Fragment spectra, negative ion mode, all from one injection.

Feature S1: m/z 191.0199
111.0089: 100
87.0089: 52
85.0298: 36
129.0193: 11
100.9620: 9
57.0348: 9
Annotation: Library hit: Citric acid; C6H8O7; [M-H]-; OC(=O)CC(O)(CC(=O)O)C(=O)O. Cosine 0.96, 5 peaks. RT 772 s. Collision energy 77.
Fragment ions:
129.0193 C5H5O4- (CH2O3 lost)
111.0089 C5H3O3- (CH4O4 lost)
87.0089 C3H3O3- (C3H4O4 lost)
85.0298 C4H5O2- (C2H2O5 lost)
57.0348 C3H5O- (C3H2O6 lost)

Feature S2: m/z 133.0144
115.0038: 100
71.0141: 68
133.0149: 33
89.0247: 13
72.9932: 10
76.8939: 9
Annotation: The ion is C4H5O5-. Likely class: Hydroxy acids and derivatives. RT 773 s. Collision energy 77.
Fragment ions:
133.0149 C4H5O5- (precursor)
115.0038 C4H3O4- (H2O lost)
89.0247 C3H5O3- (CO2 lost)
72.9932 C2HO3- (C2H4O2 lost)
71.0141 C3H3O2- (CH2O3 lost)

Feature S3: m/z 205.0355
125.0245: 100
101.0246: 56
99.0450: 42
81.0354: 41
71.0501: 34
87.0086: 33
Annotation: [M-H]- of 2-methylcitrate (C7H10O7); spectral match. CC(C(=O)O)C(O)(CC(=O)O)C(=O)O. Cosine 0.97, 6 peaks. RT 762 s. Collision energy 77.
Fragment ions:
125.0245 C6H5O3- (CH4O4 lost)
101.0246 C4H5O3- (C3H4O4 lost)
99.0450 C5H7O2- (C2H2O5 lost)
87.0086 C3H3O3- (C4H6O4 lost)
81.0354 C5H5O- (C2H4O6 lost)
71.0501 C4H7O- (C3H2O6 lost)

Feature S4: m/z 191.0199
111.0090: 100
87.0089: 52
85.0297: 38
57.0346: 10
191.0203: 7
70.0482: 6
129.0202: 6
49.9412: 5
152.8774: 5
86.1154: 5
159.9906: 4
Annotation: Citric acid, C6H8O7, [M-H]-, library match (level 2). SMILES O=C(O)CC(O)(CC(=O)O)C(=O)O. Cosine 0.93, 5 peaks. RT 765 s. Collision energy 77.
Fragment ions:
191.0203 C6H7O7- (precursor)
129.0202 C5H5O4- (CH2O3 lost)
111.0090 C5H3O3- (CH4O4 lost)
87.0089 C3H3O3- (C3H4O4 lost)
85.0297 C4H5O2- (C2H2O5 lost)
57.0346 C3H5O- (C3H2O6 lost)

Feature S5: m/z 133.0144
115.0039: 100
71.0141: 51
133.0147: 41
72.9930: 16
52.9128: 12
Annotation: The ion is C4H5O5-. RT 754 s. Collision energy 77.
Fragment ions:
133.0147 C4H5O5- (precursor)
115.0039 C4H3O4- (H2O lost)
72.9930 C2HO3- (C2H4O2 lost)
71.0141 C3H3O2- (CH2O3 lost)

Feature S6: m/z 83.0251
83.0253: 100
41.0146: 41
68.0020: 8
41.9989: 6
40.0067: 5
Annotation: Ion C3H3N2O-, likely [M-H]- of C3H4N2O; structure open. RT 771 s. Collision energy 77.
Fragment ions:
83.0253 C3H3N2O- (precursor)
68.0020 C2N2O-•
41.9989 CNO- (C2H3N lost)
Structure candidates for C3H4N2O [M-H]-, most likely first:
N-cyanoacetamide, CC(=O)NC#N: 43%
none of these: 57%

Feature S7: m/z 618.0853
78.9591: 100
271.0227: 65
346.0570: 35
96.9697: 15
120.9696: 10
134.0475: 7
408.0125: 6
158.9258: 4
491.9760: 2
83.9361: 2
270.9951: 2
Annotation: The ion is C17H26N5O16P2-. RT 767 s. Collision energy 77.
Fragment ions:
271.0227 C7H12O9P-
134.0475 C5H4N5-
120.9696 C2H2O4P-
96.9697 H2O4P-
78.9591 O3P-

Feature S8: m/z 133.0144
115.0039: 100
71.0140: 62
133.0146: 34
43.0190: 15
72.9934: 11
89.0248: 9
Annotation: [M-H]- of Malic acid (C4H6O5); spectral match. O=C(O)CC(O)C(=O)O. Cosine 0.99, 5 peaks. RT 769 s. Collision energy 77.
Fragment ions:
133.0146 C4H5O5- (precursor)
115.0039 C4H3O4- (H2O lost)
89.0248 C3H5O3- (CO2 lost)
72.9934 C2HO3- (C2H4O2 lost)
71.0140 C3H3O2- (CH2O3 lost)
43.0190 C2H3O- (C2H2O4 lost)

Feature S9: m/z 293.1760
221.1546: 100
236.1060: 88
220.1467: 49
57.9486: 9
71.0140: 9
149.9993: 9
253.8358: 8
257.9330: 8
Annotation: The ion is C17H25O4-. RT 770 s. Collision energy 77.
Fragment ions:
236.1060 C13H16O4-•
221.1546 C14H21O2- (C3H4O2 lost)
220.1467 C14H20O2-•
71.0140 C3H3O2-

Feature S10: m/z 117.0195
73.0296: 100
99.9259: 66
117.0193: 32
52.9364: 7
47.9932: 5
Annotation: The ion is C4H5O4-. RT 775 s. Collision energy 77.
Fragment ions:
117.0193 C4H5O4- (precursor)
73.0296 C3H5O2- (CO2 lost)

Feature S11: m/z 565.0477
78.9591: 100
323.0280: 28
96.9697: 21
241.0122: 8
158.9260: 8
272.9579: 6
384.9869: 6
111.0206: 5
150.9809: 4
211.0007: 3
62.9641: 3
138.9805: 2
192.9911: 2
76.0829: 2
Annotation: [M-H]-, C15H24N2O17P2, O=c1ccn(C2OC(COP(=O)(O)OP(=O)(O)OC3OC(CO)C(O)C(O)C3O)C(O)C2O)c(=O)[nH]1, Uridine diphosphate glucose [level 2] Regioisomers cannot be ruled out by MS2. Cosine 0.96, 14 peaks. RT 758 s. Collision energy 77.
Fragment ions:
323.0280 C9H12N2O9P-
241.0122 C6H10O8P-
192.9911 C5H6O6P-
150.9809 C3H4O5P-
138.9805 C2H4O5P-
111.0206 C4H3N2O2-
96.9697 H2O4P-
78.9591 O3P-

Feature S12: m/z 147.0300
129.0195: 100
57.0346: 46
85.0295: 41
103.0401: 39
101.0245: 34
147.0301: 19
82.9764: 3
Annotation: C5H8O5, seen as [M-H]-. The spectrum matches 2-Hydroxyglutaric acid, O=C(O)CCC(O)C(=O)O (MSI level 2). Could also be 3-Hydroxyglutaric acid (O=C(O)CC(O)CC(=O)O). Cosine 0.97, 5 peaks. RT 758 s. Collision energy 77.
Fragment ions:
147.0301 C5H7O5- (precursor)
129.0195 C5H5O4- (H2O lost)
103.0401 C4H7O3- (CO2 lost)
101.0245 C4H5O3- (CH2O2 lost)
85.0295 C4H5O2- (CH2O3 lost)
57.0346 C3H5O- (C2H2O4 lost)

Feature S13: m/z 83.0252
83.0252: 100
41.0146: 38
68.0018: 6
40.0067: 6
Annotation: Ion C3H3N2O-, likely [M-H]- of C3H4N2O; structure open. RT 756 s. Collision energy 77.
Fragment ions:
83.0252 C3H3N2O- (precursor)
68.0018 C2N2O-•
Structure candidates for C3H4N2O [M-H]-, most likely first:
N-cyanoacetamide, CC(=O)NC#N: 43%
none of these: 57%

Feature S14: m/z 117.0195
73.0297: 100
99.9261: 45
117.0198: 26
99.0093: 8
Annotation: The ion is C4H5O4-. RT 771 s. Collision energy 77.
Fragment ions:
117.0198 C4H5O4- (precursor)
99.0093 C4H3O3- (H2O lost)
73.0297 C3H5O2- (CO2 lost)

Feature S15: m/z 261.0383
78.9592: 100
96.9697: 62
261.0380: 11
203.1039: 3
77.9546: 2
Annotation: Ion C6H14O9P-, likely [M-H]- of C6H15O9P; structure open. RT 775 s. Collision energy 77.
Fragment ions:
261.0380 C6H14O9P- (precursor)
96.9697 H2O4P- (C6H12O5 lost)
78.9592 O3P- (C6H14O6 lost)
Structure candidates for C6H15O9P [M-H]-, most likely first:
Sorbitol-6-phosphate, O=P(O)(O)OCC(O)C(O)C(O)C(O)CO: 22%
none of these: 78%

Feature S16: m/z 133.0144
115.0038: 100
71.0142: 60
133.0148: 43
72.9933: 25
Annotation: The ion is C4H5O5-. RT 776 s. Collision energy 77.
Fragment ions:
133.0148 C4H5O5- (precursor)
115.0038 C4H3O4- (H2O lost)
72.9933 C2HO3- (C2H4O2 lost)
71.0142 C3H3O2- (CH2O3 lost)

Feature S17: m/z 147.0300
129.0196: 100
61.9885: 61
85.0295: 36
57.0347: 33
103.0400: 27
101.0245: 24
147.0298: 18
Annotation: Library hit: 2-Hydroxyglutaric acid; C5H8O5; [M-H]-; O=C(O)CCC(O)C(=O)O. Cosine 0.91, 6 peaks. RT 769 s. Collision energy 77.
Fragment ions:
147.0298 C5H7O5- (precursor)
129.0196 C5H5O4- (H2O lost)
103.0400 C4H7O3- (CO2 lost)
101.0245 C4H5O3- (CH2O2 lost)
85.0295 C4H5O2- (CH2O3 lost)
57.0347 C3H5O- (C2H2O4 lost)

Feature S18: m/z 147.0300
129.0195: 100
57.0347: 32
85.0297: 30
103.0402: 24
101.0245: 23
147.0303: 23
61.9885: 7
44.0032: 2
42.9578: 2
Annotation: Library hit: 2-Hydroxyglutaric acid; C5H8O5; [M-H]-; O=C(O)CCC(O)C(=O)O. Alternative with the same formula: 3-Hydroxyglutaric acid (O=C(O)CC(O)CC(=O)O). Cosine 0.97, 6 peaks. RT 765 s. Collision energy 77.
Fragment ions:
147.0303 C5H7O5- (precursor)
129.0195 C5H5O4- (H2O lost)
103.0402 C4H7O3- (CO2 lost)
101.0245 C4H5O3- (CH2O2 lost)
85.0297 C4H5O2- (CH2O3 lost)
57.0347 C3H5O- (C2H2O4 lost)

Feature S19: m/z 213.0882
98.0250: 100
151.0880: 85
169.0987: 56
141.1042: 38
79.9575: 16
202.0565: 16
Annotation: Ion C9H13N2O4-, likely [M-H]- of C9H14N2O4; structure open. RT 753 s. Collision energy 77.
Fragment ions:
169.0987 C8H13N2O2- (CO2 lost)
151.0880 C8H11N2O- (CH2O3 lost)
141.1042 C7H13N2O- (C2O3 lost)
98.0250 C4H4NO2- (C5H9NO2 lost)
Structure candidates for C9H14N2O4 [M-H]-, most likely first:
5-amino-2-(2,5-dioxopyrrolidin-1-yl)pentanoic acid, NCCCC(C(=O)O)N1C(=O)CCC1=O: 29%
4-oxo-4-[(2-oxopiperidin-3-yl)amino]butanoic acid, O=C(O)CCC(=O)NC1CCCNC1=O: 16%
5-amino-2-[[(E)-4-oxobut-2-enoyl]amino]pentanoic acid, NCCCC(NC(=O)C=CC=O)C(=O)O: 5%
none of these: 50%

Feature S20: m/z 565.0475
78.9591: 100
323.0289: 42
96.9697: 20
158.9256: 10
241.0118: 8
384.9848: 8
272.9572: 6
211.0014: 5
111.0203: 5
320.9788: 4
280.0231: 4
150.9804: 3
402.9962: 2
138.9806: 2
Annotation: Uridine diphosphate glucose, C15H24N2O17P2, [M-H]-, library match (level 2). SMILES O=c1ccn(C2OC(COP(=O)(O)OP(=O)(O)OC3OC(CO)C(O)C(O)C3O)C(O)C2O)c(=O)[nH]1 Regioisomers cannot be ruled out by MS2. RT 764 s. Collision energy 77.
Fragment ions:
402.9962 C9H13N2O12P2- (C6H10O5 lost)
384.9848 C9H11N2O11P2- (C6H12O6 lost)
323.0289 C9H12N2O9P-
320.9788 C6H11O11P2-
280.0231 C8H11NO8P-
272.9572 C5H7O9P2-
241.0118 C6H10O8P-
211.0014 C5H8O7P-
150.9804 C3H4O5P-
138.9806 C2H4O5P-
111.0203 C4H3N2O2-
96.9697 H2O4P-
78.9591 O3P-

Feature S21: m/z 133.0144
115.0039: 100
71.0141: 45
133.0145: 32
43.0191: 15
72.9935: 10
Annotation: The ion is C4H5O5-. RT 758 s. Collision energy 77.
Fragment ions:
133.0145 C4H5O5- (precursor)
115.0039 C4H3O4- (H2O lost)
72.9935 C2HO3- (C2H4O2 lost)
71.0141 C3H3O2- (CH2O3 lost)
43.0191 C2H3O- (C2H2O4 lost)

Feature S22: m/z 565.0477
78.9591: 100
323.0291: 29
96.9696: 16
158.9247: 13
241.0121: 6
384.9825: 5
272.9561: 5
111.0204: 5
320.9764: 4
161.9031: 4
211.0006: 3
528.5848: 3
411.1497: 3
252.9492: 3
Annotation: [M-H]- of Uridine diphosphate glucose (C15H24N2O17P2); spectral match. OC1C(OP(=O)(O)OP(=O)(O)OCC2OC(n3ccc(=O)[nH]c3=O)C(O)C2O)OC(CO)C(O)C1O Regioisomers cannot be ruled out by MS2. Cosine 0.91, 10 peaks. RT 767 s. Collision energy 77.
Fragment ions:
384.9825 C10H10O14P- (C5H13N2O3P lost)
323.0291 C9H12N2O9P-
320.9764 C8H6N2O10P-
241.0121 C6H10O8P-
111.0204 C4H3N2O2-
96.9696 H2O4P-
78.9591 O3P-

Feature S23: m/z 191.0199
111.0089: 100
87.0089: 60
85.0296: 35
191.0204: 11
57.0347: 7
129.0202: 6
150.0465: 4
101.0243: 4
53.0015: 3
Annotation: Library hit: Citric acid; C6H8O7; [M-H]-; O=C(O)CC(O)(CC(=O)O)C(=O)O. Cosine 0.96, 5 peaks. RT 762 s. Collision energy 77.
Fragment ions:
191.0204 C6H7O7- (precursor)
129.0202 C5H5O4- (CH2O3 lost)
111.0089 C5H3O3- (CH4O4 lost)
87.0089 C3H3O3- (C3H4O4 lost)
85.0296 C4H5O2- (C2H2O5 lost)
57.0347 C3H5O- (C3H2O6 lost)

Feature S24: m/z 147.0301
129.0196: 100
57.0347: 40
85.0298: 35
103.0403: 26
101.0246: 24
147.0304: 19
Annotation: 2-Hydroxyglutaric acid, C5H8O5, [M-H]-, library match (level 2). SMILES O=C(O)CCC(O)C(=O)O The spectrum does not separate it from 3-Hydroxyglutaric acid (O=C(O)CC(O)CC(=O)O). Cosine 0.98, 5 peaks. RT 755 s. Collision energy 77.
Fragment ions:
147.0304 C5H7O5- (precursor)
129.0196 C5H5O4- (H2O lost)
103.0403 C4H7O3- (CO2 lost)
101.0246 C4H5O3- (CH2O2 lost)
85.0298 C4H5O2- (CH2O3 lost)
57.0347 C3H5O- (C2H2O4 lost)

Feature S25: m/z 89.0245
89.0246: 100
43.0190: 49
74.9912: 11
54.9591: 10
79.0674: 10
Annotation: The ion is C3H5O3-. RT 761 s. Collision energy 77.
Fragment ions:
89.0246 C3H5O3- (precursor)
43.0190 C2H3O- (CH2O2 lost)

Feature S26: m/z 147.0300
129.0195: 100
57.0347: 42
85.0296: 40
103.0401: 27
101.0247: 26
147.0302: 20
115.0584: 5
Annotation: Putatively 2-Hydroxyglutaric acid (C5H8O5, [M-H]-): O=C(O)CCC(O)C(=O)O The spectrum does not separate it from 3-Hydroxyglutaric acid (O=C(O)CC(O)CC(=O)O). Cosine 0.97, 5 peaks. RT 762 s. Collision energy 77.
Fragment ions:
147.0302 C5H7O5- (precursor)
129.0195 C5H5O4- (H2O lost)
103.0401 C4H7O3- (CO2 lost)
101.0247 C4H5O3- (CH2O2 lost)
85.0296 C4H5O2- (CH2O3 lost)
57.0347 C3H5O- (C2H2O4 lost)

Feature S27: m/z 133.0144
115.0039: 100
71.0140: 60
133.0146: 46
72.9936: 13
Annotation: The ion is C4H5O5-. RT 761 s. Collision energy 77.
Fragment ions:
133.0146 C4H5O5- (precursor)
115.0039 C4H3O4- (H2O lost)
72.9936 C2HO3- (C2H4O2 lost)
71.0140 C3H3O2- (CH2O3 lost)

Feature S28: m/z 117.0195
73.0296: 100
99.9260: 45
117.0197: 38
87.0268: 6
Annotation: The ion is C4H5O4-. RT 767 s. Collision energy 77.
Fragment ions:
117.0197 C4H5O4- (precursor)
73.0296 C3H5O2- (CO2 lost)

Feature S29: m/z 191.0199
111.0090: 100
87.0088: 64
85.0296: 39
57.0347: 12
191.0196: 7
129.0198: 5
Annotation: Level 2: Citric acid | C6H8O7 | [M-H]- | O=C(O)CC(O)(CC(=O)O)C(=O)O. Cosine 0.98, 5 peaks. RT 756 s. Collision energy 77.
Fragment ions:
191.0196 C6H7O7- (precursor)
129.0198 C5H5O4- (CH2O3 lost)
111.0090 C5H3O3- (CH4O4 lost)
87.0088 C3H3O3- (C3H4O4 lost)
85.0296 C4H5O2- (C2H2O5 lost)
57.0347 C3H5O- (C3H2O6 lost)

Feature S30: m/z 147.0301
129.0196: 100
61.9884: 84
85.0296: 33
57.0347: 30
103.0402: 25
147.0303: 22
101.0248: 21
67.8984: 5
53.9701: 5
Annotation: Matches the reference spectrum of 2-Hydroxyglutaric acid. Formula C5H8O5, ion [M-H]-, structure O=C(O)CCC(O)C(=O)O. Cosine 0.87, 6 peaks. RT 772 s. Collision energy 77.
Fragment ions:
147.0303 C5H7O5- (precursor)
129.0196 C5H5O4- (H2O lost)
103.0402 C4H7O3- (CO2 lost)
101.0248 C4H5O3- (CH2O2 lost)
85.0296 C4H5O2- (CH2O3 lost)
57.0347 C3H5O- (C2H2O4 lost)

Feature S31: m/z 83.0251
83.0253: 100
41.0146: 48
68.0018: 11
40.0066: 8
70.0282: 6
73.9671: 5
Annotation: Ion C3H3N2O-, likely [M-H]- of C3H4N2O; structure open. RT 764 s. Collision energy 77.
Fragment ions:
83.0253 C3H3N2O- (precursor)
68.0018 C2N2O-•
Structure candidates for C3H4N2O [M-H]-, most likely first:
N-cyanoacetamide, CC(=O)NC#N: 43%
none of these: 57%

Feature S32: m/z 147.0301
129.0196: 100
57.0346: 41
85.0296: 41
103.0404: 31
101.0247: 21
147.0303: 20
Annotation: 2-Hydroxyglutaric acid, C5H8O5, [M-H]-, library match (level 2). SMILES O=C(O)CCC(O)C(=O)O Ambiguous: 3-Hydroxyglutaric acid (O=C(O)CC(O)CC(=O)O) fits too. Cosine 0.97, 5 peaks. RT 752 s. Collision energy 77.
Fragment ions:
147.0303 C5H7O5- (precursor)
129.0196 C5H5O4- (H2O lost)
103.0404 C4H7O3- (CO2 lost)
101.0247 C4H5O3- (CH2O2 lost)
85.0296 C4H5O2- (CH2O3 lost)
57.0346 C3H5O- (C2H2O4 lost)

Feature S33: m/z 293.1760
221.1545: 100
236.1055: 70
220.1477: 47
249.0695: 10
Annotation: Ion C17H25O4-, likely [M-H]- of C17H26O4; structure open. RT 774 s. Collision energy 77.
Fragment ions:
236.1055 C13H16O4-•
221.1545 C14H21O2- (C3H4O2 lost)
220.1477 C14H20O2-•
Structure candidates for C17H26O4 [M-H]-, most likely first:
CC(C)(C)C1=CC(O)(CCC(=O)O)C=C(C(C)(C)C)C1=O: 36%
CCOC(=O)C1=CC(O)(C(C)(C)C)C(=O)C(C(C)(C)C)=C1: 4%
(3,5-ditert-butyl-4-hydroxyphenyl) 3-hydroxypropanoate, CC(C)(C)c1cc(OC(=O)CCO)cc(C(C)(C)C)c1O: 4%
none of these: 56%

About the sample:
Organism or sample type: Escherichia coli
Mass spectrometer: Thermo Orbitrap Exploris 240
Treatment: untreated growth control
Strain: clinical isolate
Time: 0 h
Material: bacterial cell pellet
Project: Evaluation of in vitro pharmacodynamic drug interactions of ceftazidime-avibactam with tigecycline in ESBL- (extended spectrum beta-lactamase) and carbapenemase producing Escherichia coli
